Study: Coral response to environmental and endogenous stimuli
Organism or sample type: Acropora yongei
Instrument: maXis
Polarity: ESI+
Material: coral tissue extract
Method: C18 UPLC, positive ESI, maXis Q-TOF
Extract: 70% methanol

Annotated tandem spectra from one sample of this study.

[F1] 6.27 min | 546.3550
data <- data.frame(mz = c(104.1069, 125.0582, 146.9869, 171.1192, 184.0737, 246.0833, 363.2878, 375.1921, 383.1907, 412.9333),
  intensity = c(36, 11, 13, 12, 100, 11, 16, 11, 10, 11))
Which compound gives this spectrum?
Ion formula C28H53NO7P+; adduct and structure open. Class: Glycerophospholipids.
Peaks:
- 104.1069 C5H14NO+
- 125.0582 C7H9O2+
- 363.2878 C23H39O3+
- 375.1921 C18H32O6P+

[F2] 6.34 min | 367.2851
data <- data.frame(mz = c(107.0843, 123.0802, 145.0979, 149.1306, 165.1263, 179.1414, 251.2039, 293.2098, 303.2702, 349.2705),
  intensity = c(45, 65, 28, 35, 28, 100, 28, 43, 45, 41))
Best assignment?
Ion formula C22H39O4+; adduct and structure open.
Peaks:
- 107.0843 C8H11+
- 123.0802 C8H11O+
- 149.1306 C11H17+
- 165.1263 C11H17O+
- 179.1414 C12H19O+
- 293.2098 C18H29O3+
- 303.2702 C21H35O+
- 349.2705 C22H37O3+

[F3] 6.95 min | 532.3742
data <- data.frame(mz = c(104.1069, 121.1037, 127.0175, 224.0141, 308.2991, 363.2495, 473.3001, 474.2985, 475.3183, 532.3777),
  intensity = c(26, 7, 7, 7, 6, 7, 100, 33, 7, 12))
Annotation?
Ion formula C26H56NNaO6P+; adduct and structure open. Class: Glycerophospholipids.
Peaks:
- 104.1069 C5H14NO+
- 473.3001 C23H47NaO6P+
- 474.2985 C22H46NNaO6P+
- 475.3183 C23H49NaO6P+
- 532.3777 C26H56NNaO6P+ (precursor)

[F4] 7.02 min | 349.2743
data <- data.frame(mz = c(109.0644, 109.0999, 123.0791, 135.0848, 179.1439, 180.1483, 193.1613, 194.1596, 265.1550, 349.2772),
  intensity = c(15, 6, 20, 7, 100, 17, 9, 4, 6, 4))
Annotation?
C22H37O3+; most likely C22H36O3 as [M+H]+. No structure assigned.
Ranked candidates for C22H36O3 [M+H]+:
- 12,15-Epoxy-13,14-dimethyleicosa-10,12,14-trienoic acid, CCCCCc1oc(C=CCCCCCCCCC(=O)O)c(C)c1C 50%
- 10-(4-octylfuran-3-yl)dec-8-enoic acid, CCCCCCCCc1cocc1CC=CCCCCCCC(=O)O 4%
- other 46%
Peaks:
- 109.0644 C7H9O+
- 109.0999 C8H13+
- 123.0791 C8H11O+
- 179.1439 C12H19O+
- 349.2772 C22H37O3+ (precursor)

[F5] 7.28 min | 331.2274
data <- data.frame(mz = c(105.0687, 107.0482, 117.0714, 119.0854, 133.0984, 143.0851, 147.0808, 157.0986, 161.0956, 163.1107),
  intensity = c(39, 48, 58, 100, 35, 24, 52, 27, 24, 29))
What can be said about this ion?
Ion formula C21H31O3+; adduct and structure open.
Ranked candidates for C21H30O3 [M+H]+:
- Bezisterim, C#CC1(O)CCC2C3C(O)C=C4CC(O)CCC4(C)C3CCC21C 10%
- other 90%
Peaks:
- 105.0687 C8H9+
- 107.0482 C7H7O+
- 117.0714 C9H9+
- 119.0854 C9H11+
- 143.0851 C11H11+
- 147.0808 C10H11O+
- 161.0956 C11H13O+
- 163.1107 C11H15O+

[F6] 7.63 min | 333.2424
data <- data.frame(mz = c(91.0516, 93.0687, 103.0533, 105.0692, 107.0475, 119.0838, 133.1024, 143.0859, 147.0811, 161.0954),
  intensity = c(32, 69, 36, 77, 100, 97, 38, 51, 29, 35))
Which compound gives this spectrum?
Ion formula C21H33O3+; adduct and structure open.
Peaks:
- 93.0687 C7H9+
- 103.0533 C8H7+
- 105.0692 C8H9+
- 107.0475 C7H7O+
- 119.0838 C9H11+
- 133.1024 C10H13+
- 143.0859 C11H11+
- 147.0811 C10H11O+
- 161.0954 C11H13O+

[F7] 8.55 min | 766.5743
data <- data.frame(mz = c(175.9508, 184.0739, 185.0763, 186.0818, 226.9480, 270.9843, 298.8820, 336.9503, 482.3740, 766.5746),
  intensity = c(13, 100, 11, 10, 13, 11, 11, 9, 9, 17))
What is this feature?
Ion formula C44H81NO7P+; adduct and structure open. Class: Glycerophospholipids.
Peaks:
- 482.3740 C28H53NO3P+
- 766.5746 C44H81NO7P+ (precursor)
